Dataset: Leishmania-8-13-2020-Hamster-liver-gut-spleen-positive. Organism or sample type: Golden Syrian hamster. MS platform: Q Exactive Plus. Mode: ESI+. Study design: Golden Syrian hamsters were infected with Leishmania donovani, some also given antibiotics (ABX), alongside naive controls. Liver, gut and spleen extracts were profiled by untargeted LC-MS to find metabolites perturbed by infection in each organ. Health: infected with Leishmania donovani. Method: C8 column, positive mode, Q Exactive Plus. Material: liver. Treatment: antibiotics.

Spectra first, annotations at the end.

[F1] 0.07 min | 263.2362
263.2363/100 C18H31O+ (precursor)
95.0859/71 C7H11+
81.0704/66 C6H9+
245.2261/56 C18H29+ (H2O lost)
67.0548/51 C5H7+
109.1018/45 C8H13+
93.0702/26 C7H9+
133.1011/22 C10H13+
121.1012/21 C9H13+
105.0701/21 C8H9+
91.0546/20 C7H7+
79.0549/19 C6H7+
119.0856/17 C9H11+
147.1166/17 C11H15+
107.0858/16 C8H11+
123.1170/15 C9H15+
69.0705/14 C5H9+
55.0550/13 C4H7+
163.1481/13 C12H19+
135.1171/13 C10H15+
149.1322/13 C11H17+
161.1318/12
97.0650/11 C6H9O+
83.0861/10 C6H11+
57.0705/10 C4H9+
219.2110/9 C16H27+ (C2H4O lost)
109.1082/9
109.0654/7 C7H9O+
71.0860/7 C5H11+
63.0952/6
106.9159/6
[F2] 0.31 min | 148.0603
88.0398/100 C3H6NO2+ (C2H4O2 lost)
84.0449/47 C4H6NO+ (CH2O2 + H2O lost)
102.0553/12 C4H8NO2+ (CH2O2 lost)
148.0604/9 C5H10NO4+ (precursor)
130.0500/9 C5H8NO3+ (H2O lost)
85.0482/4
70.0294/4
85.0846/3
131.0538/3
[F3] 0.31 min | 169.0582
151.0478/100 C5H8N2NaO2+ (H2O lost)
152.0318/47 C5H7NNaO3+ (NH3 lost)
169.0582/21 C5H10N2NaO3+ (precursor)
128.0191/9
124.0372/7 C4H7NNaO2+ (CH3NO lost)
118.0355/5
152.0703/4
146.0303/4
100.0244/2
105.0042/2
[F4] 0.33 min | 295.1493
70.0657/100 C4H8N+
295.1495/55 C11H23N2O7+ (precursor)
116.0708/51 C5H10NO2+
259.1285/35 C11H19N2O5+ (2 H2O lost)
277.1398/28 C11H21N2O6+ (H2O lost)
114.0552/11 C5H8NO2+
242.1019/10 C11H16NO5+ (2 H2O + NH3 lost)
72.0814/10 C4H10N+
260.1125/9 C11H18NO6+ (H2O + NH3 lost)
159.0275/8
196.8781/8
144.0656/7 C6H10NO3+
128.0707/6 C6H10NO2+
211.1073/6 C10H15N2O3+ (CH8O4 lost)
198.1124/6 C10H16NO3+ (CH7NO4 lost)
81.0339/5 C5H5O+
97.0287/5 C5H5O2+
193.0972/5 C10H13N2O2+
162.0764/4 C6H12NO4+
241.1178/4 C11H17N2O4+ (3 H2O lost)
96.0447/4
133.0971/4
231.1422/3
118.0866/3
174.8964/3
214.1069/3
115.0867/3
211.0727/3
85.0289/3
68.0500/3
146.0806/3
164.0920/3
123.0554/3
110.0603/2
84.0814/2
259.0931/2
[F5] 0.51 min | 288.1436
85.0289/100 C4H5O2+
288.1440/68 C13H22NO6+ (precursor)
127.0391/29 C6H7O3+
109.0287/18 C6H5O2+
270.0638/16
138.0220/10
229.0705/10 C10H13O6+ (C3H9N lost)
60.0815/9 C3H10N+
126.0220/8
81.0340/8 C5H5O+
252.0531/6
110.0715/5
97.0289/5 C5H5O2+
156.0765/5
70.0658/4 C4H8N+
57.0342/3
116.0708/3
168.0327/3
84.0812/3
144.1019/3
204.0327/3
120.0116/2
99.0445/2
95.0608/2
[F6] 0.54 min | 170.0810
170.0813/100 C8H12NO3+ (precursor)
124.0760/31 C7H10NO+ (CH2O2 lost)
128.9507/29
152.0707/28 C8H10NO2+ (H2O lost)
93.0578/28 C6H7N+•
92.0499/23 C6H6N+ (C2H6O3 lost)
107.9602/22
126.0551/20 C6H8NO2+ (C2H4O lost)
124.0870/17
146.9613/16
72.0814/15 C4H10N+ (C4H2O3 lost)
110.0604/13 C6H8NO+ (C2H4O2 lost)
142.0866/12 C7H12NO2+ (CO lost)
142.0321/11
146.9928/11
96.0814/11 C6H10N+ (C2H2O3 lost)
70.0657/10 C4H8N+
106.0653/8 C7H8N+ (CH2O2 + H2O lost)
80.0500/7 C5H6N+ (C3H6O3 lost)
128.0708/7 C6H10NO2+ (C2H2O lost)
55.9351/6
86.0606/6 C4H8NO+ (C4H4O2 lost)
109.0766/5
68.0502/5 C4H6N+
67.0549/5 C5H7+
110.0719/5
134.0603/5 C8H8NO+ (2 H2O lost)
96.0687/4
84.0450/4 C4H6NO+ (C4H6O2 lost)
96.0448/4 C5H6NO+ (C3H6O2 lost)
116.9665/4
82.0656/4 C5H8N+ (C3H4O3 lost)
142.0581/4
119.0303/4
132.9785/4
81.0704/4 C6H9+ (C2H3NO3 lost)
[F7] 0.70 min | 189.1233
86.0969/100 C5H12N+
132.1020/49 C6H14NO2+ (C2H3NO lost)
84.0813/34 C5H10N+
143.1180/32 C7H15N2O+ (CH2O2 lost)
72.0813/27 C4H10N+
126.0912/15 C7H12NO+ (CH5NO2 lost)
120.9654/15
130.0863/12 C6H12NO2+ (C2H5NO lost)
147.0639/11
55.0550/9 C4H7+
130.0500/8 C5H8NO3+ (C3H9N lost)
84.0449/7 C4H6NO+
121.9729/7
118.9496/7
97.1017/7
170.9140/6
125.0963/6
60.0815/6
119.0685/6
83.0860/5
69.0704/5 C5H9+
119.0854/4
91.0547/4
118.0654/4
119.9573/4
81.0705/4
133.0652/4
189.1253/4 C8H17N2O3+ (precursor)
87.0445/4
165.9626/4
118.0865/4 C5H12NO2+ (C3H5NO lost)
70.0658/3 C4H8N+
98.9846/3
100.0761/3
56.9656/3
105.0702/3
[F8] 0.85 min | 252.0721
252.0724/100 C9H10N5O4+ (precursor)
162.0774/69 C7H8N5+ (C2H2O4 lost)
136.0618/39 C5H6N5+
192.0515/30 C7H6N5O2+ (C2H4O2 lost)
188.0565/16 C8H6N5O+ (CH2O2 + H2O lost)
172.9522/16
148.0618/11
234.0615/11
228.9780/10
206.0673/10 C8H8N5O2+ (CH2O2 lost)
246.9884/6
154.9415/6
135.0666/6 C6H7N4+
190.9634/5
121.0509/4 C5H5N4+
234.0963/4
160.0618/3
70.0657/3
136.9308/2
116.0709/2
187.9164/2
137.0458/2
216.0508/2
84.0447/2
99.0082/1
228.9565/1
[F9] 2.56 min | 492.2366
363.1943/100 C16H31N2O5S+
71.0861/57 C5H11+
105.0008/56 C3H5O2S+
234.0429/56
57.0706/41 C4H9+
417.2049/40 C19H33N2O6S+ (C2H5NO2 lost)
130.0322/33 C5H8NOS+
260.1676/31 C13H26NO2S+
148.0427/31 C5H10NO2S+
216.0324/30
116.0167/30 C4H6NOS+
69.0705/29 C5H9+
144.0113/26 C5H6NO2S+
113.0058/24 C5H5OS+
85.0111/23 C4H5S+
84.0449/20 C4H6NO+
55.0186/19 C3H3O+
346.1678/19 C16H28NO5S+
492.2356/16 C21H38N3O8S+ (precursor)
111.1171/12 C8H15+
129.0661/12 C5H9N2O2+
130.0497/10 C5H8NO3+
83.0608/7 C4H7N2+
251.0690/6
233.0586/6
102.0376/6 C4H8NS+
217.1258/5 C11H21O2S+
113.1328/5 C8H17+
162.0221/5 C5H8NO3S+
88.0219/5 C3H6NS+
87.0266/5 C4H7S+
76.0222/5 C2H6NS+
184.0730/5 C7H10N3O3+
131.0161/4 C5H7O2S+
58.9957/4 C2H3S+
74.0066/4 C2H4NS+
[F10] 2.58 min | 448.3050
412.2842/100 C26H38NO3+ (2 H2O lost)
337.2521/48 C24H33O+
76.0399/27 C2H6NO2+
319.2416/23 C24H31+
209.1323/20 C16H17+
430.2947/19 C26H40NO4+ (H2O lost)
227.1431/14 C16H19O+
159.1168/13 C12H15+
199.1480/11 C15H19+
157.1012/11 C12H13+
158.0812/11 C7H12NO3+
145.1011/11 C11H13+
213.1637/11 C16H21+
105.0702/11 C8H9+
119.0857/11 C9H11+
81.0704/11 C6H9+
107.0858/10 C8H11+
95.0859/10 C7H11+
183.1168/9 C14H15+
133.1012/8 C10H13+
93.0703/8 C7H9+
143.0855/8 C11H11+
185.1324/8 C14H17+
211.1481/8 C16H19+
171.1168/8 C13H15+
147.1168/7 C11H15+
227.1784/7
131.0856/7 C10H11+
225.1635/6 C17H21+
169.1011/6 C13H13+
79.0547/5 C6H7+
55.0550/5 C4H7+
67.0549/5 C5H7+
109.1014/5 C8H13+
121.1014/5 C9H13+
91.0546/5 C7H7+
[F11] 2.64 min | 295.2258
277.2157/100 C18H29O2+ (H2O lost)
67.0549/62 C5H7+
295.2285/52 C18H31O3+ (precursor)
81.0705/50 C6H9+
93.0704/44 C7H9+
95.0860/40 C7H11+
55.0550/38 C4H7+
111.0808/34
69.0705/30 C5H9+
55.0186/29
79.0549/29 C6H7+
107.0858/26 C8H11+
83.0860/24 C6H11+
91.0546/24 C7H7+
165.1270/23 C11H17O+
71.0862/23 C5H11+
99.0807/22 C6H11O+
105.0703/21 C8H9+
133.1014/21 C10H13+
109.1016/21 C8H13+
147.1174/21 C11H15+
119.0858/20 C9H11+
151.1115/19 C10H15O+
135.1168/17 C10H15+
121.1012/17 C9H13+
259.2057/15
113.0962/14 C7H13O+
85.1016/14 C6H13+
97.1014/13 C7H13+
125.0964/12 C8H13O+
97.0649/11 C6H9O+
86.0968/11
179.1429/11 C12H19O+
149.0961/11
161.1325/11 C12H17+
83.0496/10 C5H7O+
[F12] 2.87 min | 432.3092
414.2997/100 C26H40NO3+ (H2O lost)
339.2679/29 C24H35O+ (C2H7NO3 lost)
76.0398/24 C2H6NO2+
95.0860/17 C7H11+
321.2567/15
159.0913/15
107.0860/14 C8H11+
159.1166/14 C12H15+
81.0704/14 C6H9+
93.0703/13 C7H9+
133.1013/13 C10H13+
161.1328/11 C12H17+
105.0702/11 C8H9+
121.1011/11 C9H13+
147.1170/11 C11H15+
215.1793/10 C16H23+
135.1169/10 C10H15+
158.0816/10 C7H12NO3+
67.0548/10 C5H7+
145.1012/10 C11H13+
201.1636/10 C15H21+
119.0858/9 C9H11+
175.1481/9 C13H19+
91.0546/8 C7H7+
109.1015/8 C8H13+
86.0969/7 C5H12N+
149.1327/7 C11H17+
189.1641/7 C14H21+
177.1275/7 C12H17O+
55.0549/6 C4H7+
262.1183/6
414.1812/6
211.1485/5 C16H19+
163.1115/5 C11H15O+
245.0915/5
83.0860/5 C6H11+
[F13] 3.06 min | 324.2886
62.0607/100 C2H8NO+
324.2898/28 C20H38NO2+ (precursor)
67.0548/17 C5H7+
81.0704/16 C6H9+
95.0859/13 C7H11+
69.0705/6 C5H9+
307.2629/5 C20H35O2+ (NH3 lost)
55.0550/4 C4H7+
109.1014/4 C8H13+
79.0550/4
93.0703/4
306.2781/4
83.0859/3
121.1014/3
123.1171/3
57.0705/3
97.1016/2
91.0548/2
[F14] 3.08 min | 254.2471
254.2474/100 C16H32NO+ (precursor)
69.0705/42 C5H9+
83.0860/39 C6H11+
97.1015/25 C7H13+
57.0706/23 C4H9+
219.2106/22 C16H27+ (H2O + NH3 lost)
55.0550/20 C4H7+
237.2206/19
81.0704/16 C6H9+
95.0858/15 C7H11+
135.1168/13 C10H15+
100.0760/13 C5H10NO+
67.0549/10 C5H7+
114.0915/10 C6H12NO+
121.1013/9 C9H13+
71.0862/9 C5H11+
107.0859/9 C8H11+
93.0703/8 C7H9+
149.1324/8
97.0652/7 C6H9O+
163.1485/7
109.1015/7 C8H13+
86.0605/7 C4H8NO+
111.0806/6 C7H11O+
123.1168/6 C9H15+
128.1072/6 C7H14NO+
111.1169/6 C8H15+
72.0812/5
137.1327/5 C10H17+
79.0547/5 C6H7+
85.1017/4 C6H13+
125.0960/3 C8H13O+
72.0449/3 C3H6NO+
70.0657/3
212.2372/3
139.1121/3 C9H15O+
[F15] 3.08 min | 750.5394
184.0733/100
361.2732/67
86.0969/36 C5H12N+
67.0548/35 C5H7+
91.0546/34 C7H7+
81.0704/31 C6H9+
79.0548/27 C6H7+
390.2761/26
93.0703/25 C7H9+
95.0858/24 C7H11+
387.2884/23
124.9998/21
609.5226/20 C39H70NaO3+
185.0769/20
105.0702/20 C8H9+
57.0706/17 C4H9+
119.0857/17 C9H11+
71.0861/14 C5H11+
70.0657/13 C4H8N+
69.0705/13 C5H9+
107.0859/11 C8H11+
55.0550/11 C4H7+
57.0342/10 C3H5O+
84.0813/10 C5H10N+
109.1014/9 C8H13+
110.0714/9
85.1017/9 C6H13+
133.1012/8 C10H13+
131.0857/8 C10H11+
117.0699/8 C9H9+
186.0773/7
121.1013/7 C9H13+
60.0815/7 C3H10N+
89.0599/7
292.2993/7
72.0814/7 C4H10N+
[F16] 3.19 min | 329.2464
329.2470/100 C22H33O2+ (precursor)
93.0703/27 C7H9+
81.0704/25 C6H9+
91.0546/24 C7H7+
105.0702/21 C8H9+
67.0549/21 C5H7+
131.0855/20 C10H11+
119.0857/20 C9H11+
95.0859/18 C7H11+
145.1012/17 C11H13+
133.1012/16 C10H13+
79.0548/16 C6H7+
117.0700/15 C9H9+
107.0858/15 C8H11+
121.1012/15 C9H13+
129.0182/11
135.1168/11 C10H15+
161.1326/10 C12H17+
147.1167/10 C11H15+
109.1013/10 C8H13+
159.1167/9 C12H15+
175.1485/9 C13H19+
173.1326/9 C13H17+
311.2355/8
215.1788/7
171.1170/7 C13H15+
143.0854/6 C11H11+
55.0550/6 C4H7+
123.1169/6 C9H15+
187.1475/6
201.1634/6 C15H21+
157.1010/5 C12H13+
149.1325/5 C11H17+
157.0127/5
269.2270/5 C20H29+ (C2H4O2 lost)
163.1479/5 C12H19+
[F17] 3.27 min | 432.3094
414.2997/100 C26H40NO3+ (H2O lost)
76.0398/27 C2H6NO2+
339.2676/24 C24H35O+ (C2H7NO3 lost)
321.2570/16 C24H33+
107.0856/15 C8H11+
133.1012/15 C10H13+
159.0918/14
201.1639/14 C15H21+
81.0704/14 C6H9+
95.0858/13 C7H11+
158.0815/13 C7H12NO3+
93.0703/13 C7H9+
119.0855/12 C9H11+
175.1478/11 C13H19+
105.0699/10 C8H9+
135.1170/10 C10H15+
121.1014/9 C9H13+
147.1167/9 C11H15+
159.1165/9 C12H15+
161.1327/9 C12H17+
432.3067/8
145.1016/8 C11H13+
109.1016/8 C8H13+
67.0549/7 C5H7+
215.1799/7 C16H23+
91.0548/6 C7H7+
149.1330/6 C11H17+
86.0969/6 C5H12N+
163.1119/6 C11H15O+
189.1644/6 C14H21+
213.1644/6 C16H21+
245.0927/5
70.0657/5 C4H8N+
239.1799/5 C18H23+
83.0861/5 C6H11+
187.1486/5 C14H19+
[F18] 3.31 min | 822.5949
184.0733/100
86.0969/47 C5H12N+
124.9999/20
146.9817/16 C2H5NaO4P+
822.5999/8 C45H86NNaO8P+ (precursor)
639.5309/8
71.0735/7
60.0814/6 C3H10N+
67.0548/6 C5H7+
763.5214/6
95.0858/5 C7H11+
81.0704/5 C6H9+
98.9844/4
57.0705/3
104.1073/3
69.0706/2
71.0862/2
84.0813/2
72.0812/2

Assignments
F1 (263.2362): Ion formula C18H31O+; adduct and structure open. Class: Fatty Acyls.
F2 (148.0603): Ion formula C5H10NO4+; adduct and structure open. Class: Carboxylic acids and derivatives. Estimated probability 1.00.
F3 (169.0582): Glutamine, NC(=O)CCC(N)C(=O)O; C5H10N2O3, [M+Na]+. No standard was run. Class: Carboxylic acids and derivatives. Estimated probability 0.93.
Chance of each structure for C5H10N2O3 [M+Na]+: Glutamine, NC(=O)CCC(N)C(=O)O: 93%; something else: 7%
F4 (295.1493): Ion C11H23N2O7+, likely [M+H]+ of C11H22N2O7; structure open. Class: Carboxylic acids and derivatives. Estimated probability 0.97.
Chance of each structure for C11H22N2O7 [M+H]+: NCCCC(NCC(=O)C(O)C(O)C(O)CO)C(=O)O: 15%; NC(CCCNCC(=O)C(O)C(O)C(O)CO)C(=O)O (in silico): 12%; NC(CCCNCC1(O)OCC(O)C(O)C1O)C(=O)O: 4%; something else: 69%
F5 (288.1436): Tentative composition C13H22NO6+.
F6 (170.0810): Ion formula C8H12NO3+; adduct and structure open.
F7 (189.1233): Formula C8H16N2O3, ion [M+H]+. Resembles Gly-Ile (CCC(C)C(NC(=O)CN)C(=O)O) but not peak for peak; possibly an isomer. (Carboxylic acids and derivatives)
F8 (252.0721): Ion formula C9H10N5O4+; adduct and structure open. Class: Carboxylic acids and derivatives. Estimated probability 1.00.
F9 (492.2366): Ion C21H38N3O8S+, likely [M+H]+ of C21H37N3O8S; structure open. Class: Carboxylic acids and derivatives.
Chance of each structure for C21H37N3O8S [M+H]+: CCCCC(CC)COC(=O)CCSCC(NC(=O)CCC(N)C(=O)O)C(=O)NCC(=O)O (in silico): 13%; CCCCCCCCOC(=O)CCSCC(NC(=O)CCC(N)C(=O)O)C(=O)NCC(=O)O (in silico): 4%; something else: 83%
F10 (448.3050): Ion formula C26H42NO5+; adduct and structure open. Class: Steroids and steroid derivatives. Estimated probability 1.00.
F11 (295.2258): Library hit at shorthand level: FA 18:3;O | C18H30O3 | [M+H]+. Only the carbons, unsaturation and extra oxygens of the chain are known. Compound class: fatty acid.
F12 (432.3092): Ion formula C26H42NO4+; adduct and structure open. Class: Steroids and steroid derivatives. Estimated probability 1.00.
F13 (324.2886): Lipid NAE 18:2 (C20H37NO2, [M+H]+); chains and positions are not fixed. Estimated probability 0.99.
F14 (254.2471): Level 3: related to FA 22:1 amide, with -C6H12 (-84.0939 Da). Formula C16H31NO, [M+H]+. Suggests C6H12 fewer (shorter chain).
F15 (750.5394): Ion formula C41H78NNaO7P+; adduct and structure open. Class: Glycerophospholipids. Another ion of the same compound would help confirm this. Estimated probability 0.91.
F16 (329.2464): Ion formula C22H33O2+; adduct and structure open. Class: Fatty Acyls.
F17 (432.3094): Ion formula C26H42NO4+; adduct and structure open. Class: Steroids and steroid derivatives. Estimated probability 1.00.
F18 (822.5949): Ion formula C45H86NNaO8P+; adduct and structure open. Class: Glycerophospholipids. Another ion of the same compound would help confirm this.
